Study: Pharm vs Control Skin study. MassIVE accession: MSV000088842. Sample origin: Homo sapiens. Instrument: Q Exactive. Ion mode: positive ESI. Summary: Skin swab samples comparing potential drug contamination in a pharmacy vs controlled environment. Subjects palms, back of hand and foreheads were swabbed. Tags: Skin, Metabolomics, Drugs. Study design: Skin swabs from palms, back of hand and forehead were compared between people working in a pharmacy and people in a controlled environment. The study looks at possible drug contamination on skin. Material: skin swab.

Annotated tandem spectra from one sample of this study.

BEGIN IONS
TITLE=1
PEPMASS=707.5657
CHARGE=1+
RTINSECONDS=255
54.0208 3
67.8903 3
82.9493 3
126.0525 23 C4H9NNaO2+
128.0974 3
155.0161 3
159.8178 3
240.2324 12 C15H30NO+
244.2839 4
262.2141 21 C15H29NNaO+
287.2868 3
296.9798 4
307.2725 19 C17H36N2NaO+
312.7693 5
312.7986 4
365.2783 100 C19H38N2NaO3+
365.3243 5
END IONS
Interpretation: The ion is C38H76N4NaO6+.

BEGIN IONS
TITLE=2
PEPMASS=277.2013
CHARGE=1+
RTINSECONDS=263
57.0704 6 C4H9+
67.0548 6 C5H7+
69.0340 7 C4H5O+
69.0703 13 C5H9+
71.0495 3
81.0703 14 C6H9+ (loss of C8H20O5)
83.0495 3
83.0855 6 C6H11+ (loss of C8H18O5)
91.0539 3
93.0701 16 C7H9+ (loss of C7H20O5)
95.0855 18 C7H11+ (loss of C7H18O5)
97.1012 3
105.0701 4
107.0856 26 C8H11+ (loss of C6H18O5)
109.0655 7 C7H9O+ (loss of C7H20O4)
109.1012 11 C8H13+ (loss of C6H16O5)
111.1169 5 C8H15+ (loss of C6H14O5)
119.0857 6 C9H11+ (loss of C5H18O5)
121.1013 32 C9H13+ (loss of C5H16O5)
123.0809 16 C8H11O+ (loss of C6H18O4)
125.0963 43 C8H13O+ (loss of C6H16O4)
133.1011 8 C10H13+ (loss of C4H16O5)
135.1166 7 C10H15+ (loss of C4H14O5)
137.0962 7 C9H13O+ (loss of C5H16O4)
137.1330 6 C10H17+ (loss of C4H12O5)
139.1121 6 C9H15O+ (loss of C5H14O4)
143.0855 4
147.1174 3
149.1328 13 C11H17+ (loss of C3H12O5)
161.0599 10
161.1329 4
171.1382 100 C10H19O2+ (loss of C4H10O3)
177.1639 29 C13H21+ (loss of CH8O5)
201.1642 3
218.9230 3
243.0322 3
END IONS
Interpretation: Ion C14H29O5+, likely [M+H]+ of C14H28O5; structure open.

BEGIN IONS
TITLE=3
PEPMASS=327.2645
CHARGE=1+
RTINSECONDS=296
105.0336 5 C7H5O+
127.0866 4 C6H11N2O+
128.0707 11 C6H10NO2+ (loss of C12H25NO)
145.0972 4 C6H13N2O2+ (loss of C12H22O)
149.0601 6 C9H9O2+ (loss of C9H26N2O)
226.2169 100 C14H28NO+ (loss of C4H7NO2)
299.2697 4 C17H35N2O2+ (loss of CO)
327.2647 14 C18H35N2O3+ precursor
END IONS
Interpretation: Ion C18H35N2O3+, likely [M+H]+ of C18H34N2O3; structure open.

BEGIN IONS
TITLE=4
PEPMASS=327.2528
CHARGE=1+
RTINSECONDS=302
55.0547 43 C4H7+
57.0705 42 C4H9+
67.0547 20 C5H7+
69.0703 100 C5H9+
71.0861 36 C5H11+
81.0701 51 C6H9+
83.0858 85 C6H11+
85.0652 21 C5H9O+
85.1015 41 C6H13+
91.0553 15
95.0860 81 C7H11+
97.1012 82 C7H13+
107.0859 34 C8H11+
109.1013 37 C8H13+
111.1172 29 C8H15+
113.0964 34 C7H13O+
121.1009 21 C9H13+
123.1169 19 C9H15+
125.0966 27 C8H13O+
133.1018 29
135.1176 35 C10H15+ (loss of C9H20O4)
137.0969 26 C9H13O+ (loss of C10H22O3)
171.1793 15
175.1494 18
182.0265 16
235.2062 21 C16H27O+ (loss of C3H8O3)
252.2634 16
268.2635 61
299.6819 17
327.2526 36 C19H35O4+ precursor
END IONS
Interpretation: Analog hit: MG 16:1 | [M+H-H2O]+ | delta +15.9949 | +O. Ion formula C19H35O4+. The formula is firmer than the structure.

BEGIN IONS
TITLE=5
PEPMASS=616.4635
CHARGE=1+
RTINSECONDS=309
57.0705 67 C4H9+
59.0497 30 C3H7O+
71.0859 100 C5H11+
87.0443 8 C4H7O2+
89.0598 57 C4H9O2+
133.0864 36 C6H13O3+
146.0924 4
156.1740 3
177.1119 9 C8H17O4+
371.2263 5
END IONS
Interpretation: Ion C30H66NO11+, likely [M+NH4]+ of C30H62O11; structure open.
Ranked candidates for C30H62O11 [M+NH4]+: CCCCCCCCOCC(C)OCC(C)OCCOCCOCCOCCOCCOCCOCCOCCO (in silico) 15% | none of these 85%

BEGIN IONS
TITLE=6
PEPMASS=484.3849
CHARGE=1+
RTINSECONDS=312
57.0704 66 C4H9+
59.0497 38 C3H7O+
71.0859 100 C5H11+
77.0781 5
89.0600 36 C4H9O2+
133.0861 28 C6H13O3+
229.2173 9 C14H29O2+
239.1508 9
297.9248 6
399.7712 7
END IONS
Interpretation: Ion C24H54NO8+, likely [M+NH4]+ of C24H50O8; structure open. Class: Organooxygen compounds.
Ranked candidates for C24H50O8 [M+NH4]+: CCCCCCCCOCC(C)OCC(C)OCCOCCOCCOCCOCCO (in silico) 13% | CCCCC(CC)COCC(C)OCC(C)OCCOCCOCCOCCOCCO (in silico) 3% | none of these 84%

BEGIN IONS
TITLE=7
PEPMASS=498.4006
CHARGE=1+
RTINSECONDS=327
57.0704 62 C4H9+
59.0497 46 C3H7O+
69.0701 2
71.0859 100 C5H11+
89.0599 32 C4H9O2+
101.0962 3
113.1325 5 C8H17+
117.0911 11 C6H13O2+
133.0859 11 C6H13O3+
147.1024 2
171.1747 10 C11H23O+
177.1127 6 C8H17O4+
195.1234 7 C8H19O5+
229.2163 19 C14H29O2+
253.1666 3
460.0723 2
488.8476 2
END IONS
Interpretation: Ion C25H56NO8+, likely [M+NH4]+ of C25H52O8; structure open.
Ranked candidates for C25H52O8 [M+NH4]+: CCCCCCCCOCC(C)OCC(C)OCC(C)OCCOCCOCCOCCO (in silico) 11% | CCCCC(CC)COCC(C)OCC(C)OCC(C)OCCOCCOCCOCCO (in silico) 3% | none of these 86%

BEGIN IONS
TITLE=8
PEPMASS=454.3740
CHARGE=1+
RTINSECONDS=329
57.0704 57 C4H9+
59.0497 47 C3H7O+
63.9769 5
65.0055 5
71.0859 100 C5H11+
89.0599 27 C4H9O2+
117.0912 16 C6H13O2+
133.0862 21 C6H13O3+
171.1744 8 C11H23O+
229.2172 17 C14H29O2+
318.2484 6
END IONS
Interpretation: Ion C23H52NO7+, likely [M+NH4]+ of C23H48O7; structure open. Class: Organooxygen compounds.
Ranked candidates for C23H48O7 [M+NH4]+: CCCCCCCCOCC(C)OCC(C)OCC(C)OCCOCCOCCO (in silico) 18% | none of these 82%

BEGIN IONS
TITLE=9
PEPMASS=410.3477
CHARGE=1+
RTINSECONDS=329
57.0704 61 C4H9+
59.0497 47 C3H7O+
69.0701 3
71.0859 100 C5H11+
89.0600 18
105.0338 2
107.0702 3
113.1327 5 C8H17+
117.0912 11 C6H13O2+
147.1020 4 C7H15O3+
171.1746 6 C11H23O+
205.1430 4
229.2165 13
393.3225 6 C21H45O6+ (loss of NH3)
END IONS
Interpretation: Ion C21H48NO6+, likely [M+NH4]+ of C21H44O6; structure open.
Ranked candidates for C21H44O6 [M+NH4]+: CCCCCCCCOCC(C)OCC(C)OCC(C)OCCOCCO (in silico) 11% | none of these 89%

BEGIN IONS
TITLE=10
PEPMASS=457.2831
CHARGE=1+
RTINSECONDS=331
57.0705 27 C4H9+
69.0701 2
71.0859 23 C5H11+
85.1013 15 C6H13+
87.0443 3
89.0599 100 C4H9O2+
95.0859 2
106.0817 2
107.0702 4 C4H11O3+
118.8664 2
133.0862 35 C6H13O3+
151.0969 5 C6H15O4+
177.1131 6 C8H17O4+
185.2056 2
195.1230 31 C8H19O5+
202.2182 3
315.3644 2
377.3264 21 C21H45O5+ (loss of SO3)
END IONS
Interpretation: Ion C21H45O8S+, likely [M+H]+ of C21H44O8S; structure open. Class: Organic sulfuric acids and derivatives.
Ranked candidates for C21H44O8S [M+H]+: CCCCCCCCCCCCCOCCOCCOCCOCCOS(=O)(=O)O 30% | none of these 70%

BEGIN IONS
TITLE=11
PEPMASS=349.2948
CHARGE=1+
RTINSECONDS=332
57.0340 3
57.0704 60 C4H9+
59.0496 40 C3H7O+
71.0859 100 C5H11+
95.0853 2
103.0753 3
117.0911 7 C6H13O2+
229.2163 4 C14H29O2+ (loss of C5H12O3)
312.8043 3
END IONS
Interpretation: Ion C19H41O5+, likely [M+H]+ of C19H40O5; structure open. Class: Organooxygen compounds.

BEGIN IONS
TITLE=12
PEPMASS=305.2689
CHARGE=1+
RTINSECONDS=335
57.0340 3
57.0704 85 C4H9+
59.0497 43 C3H7O+
71.0859 100 C5H11+
85.1014 19 C6H13+
89.0599 2
91.0543 3
92.0577 2
117.0913 4 C6H13O2+ (loss of C11H24O2)
END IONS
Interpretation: Ion C17H37O4+, likely [M+H]+ of C17H36O4; structure open.
Ranked candidates for C17H36O4 [M+H]+: CCCCC(CC)COCC(C)OCC(C)OCC(C)O 16% | 2-[2-(2-undecoxyethoxy)ethoxy]ethanol, CCCCCCCCCCCOCCOCCOCCO 15% | 2-[2-[2-(2-ethylhexoxy)propoxy]propoxy]propan-1-ol, CCCCC(CC)COC(C)COC(C)COC(C)CO 7% | 1-[1-(1-octoxypropan-2-yloxy)propan-2-yloxy]propan-2-ol, CCCCCCCCOCC(C)OCC(C)OCC(C)O 5% | none of these 57%

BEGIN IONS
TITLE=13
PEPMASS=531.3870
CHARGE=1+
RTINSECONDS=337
57.0702 13 C4H9+
83.0859 8 C6H11+
89.9027 6
97.1012 19 C7H13+
107.0851 8 C8H11+
109.1012 6 C8H13+
121.0217 7
125.0965 13 C8H13O+
127.1114 7 C8H15O+
133.1013 7 C10H13+
189.1127 14 C9H17O4+
227.1279 14 C12H19O4+
300.2985 7
329.2846 7
343.2504 16
371.2418 10 C18H36NaO6+ (loss of C9H20O2)
531.3880 100 C27H56NaO8+ precursor
END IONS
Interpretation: Ion C27H56NaO8+, likely [M+Na]+ of C27H56O8; structure open. This ion alone may not settle the call.

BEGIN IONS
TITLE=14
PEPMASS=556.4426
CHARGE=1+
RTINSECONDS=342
57.0704 60 C4H9+
59.0497 45 C3H7O+
60.0157 3
71.0859 100 C5H11+
85.0642 4 C5H9O+
89.0599 21 C4H9O2+
117.0910 8 C6H13O2+
133.0862 10 C6H13O3+
171.1751 9 C11H23O+
229.2162 17 C14H29O2+
260.1135 5
END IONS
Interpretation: Ion C28H62NO9+, likely [M+NH4]+ of C28H58O9; structure open.
Ranked candidates for C28H58O9 [M+NH4]+: CCCCCCCCOCC(C)OCC(C)OCC(C)OCC(C)OCCOCCOCCOCCO (in silico) 15% | none of these 85%

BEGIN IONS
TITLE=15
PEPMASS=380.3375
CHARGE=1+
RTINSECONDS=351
57.0704 52 C4H9+
59.0497 52 C3H7O+
71.0859 100 C5H11+
85.1014 3
89.0598 18
113.1326 5 C8H17+
114.8628 2
117.0912 11 C6H13O2+
133.0863 5
171.1751 5 C11H23O+
195.1232 15 C8H19O5+ (loss of C12H27N)
229.2170 9
363.3102 7 C20H43O5+ (loss of NH3)
END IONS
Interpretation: Ion C20H46NO5+, likely [M+NH4]+ of C20H42O5; structure open.

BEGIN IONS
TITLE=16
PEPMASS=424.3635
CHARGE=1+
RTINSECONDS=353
57.0704 46 C4H9+
59.0497 10 C3H7O+
71.0859 54 C5H11+
85.1015 52 C6H13+
89.0598 100
117.0910 6 C6H13O2+
121.9292 7
129.0341 7
133.0860 51
151.0964 10 C6H15O4+
194.0762 8
239.1495 16 C10H23O6+ (loss of C12H27N)
314.2903 7
407.3377 17 C22H47O6+ (loss of NH3)
END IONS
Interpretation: Ion C22H50NO6+, likely [M+NH4]+ of C22H46O6; structure open.

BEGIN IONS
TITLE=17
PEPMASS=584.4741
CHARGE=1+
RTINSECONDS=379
57.0704 87 C4H9+
59.0497 65 C3H7O+
71.0859 100 C5H11+
85.1014 97 C6H13+
89.0599 33 C4H9O2+
99.1086 6
117.0914 19 C6H13O2+
133.0863 8 C6H13O3+
195.1230 8 C8H19O5+
199.2057 11 C13H27O+
200.8828 6
238.9482 6
257.2482 20 C16H33O2+
353.4074 7
END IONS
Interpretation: Ion C30H66NO9+, likely [M+NH4]+ of C30H62O9; structure open. Class: Organooxygen compounds.
Ranked candidates for C30H62O9 [M+NH4]+: CCCCCCCCCCOCC(C)OCC(C)OCC(C)OCC(C)OCCOCCOCCOCCO (in silico) 22% | none of these 78%
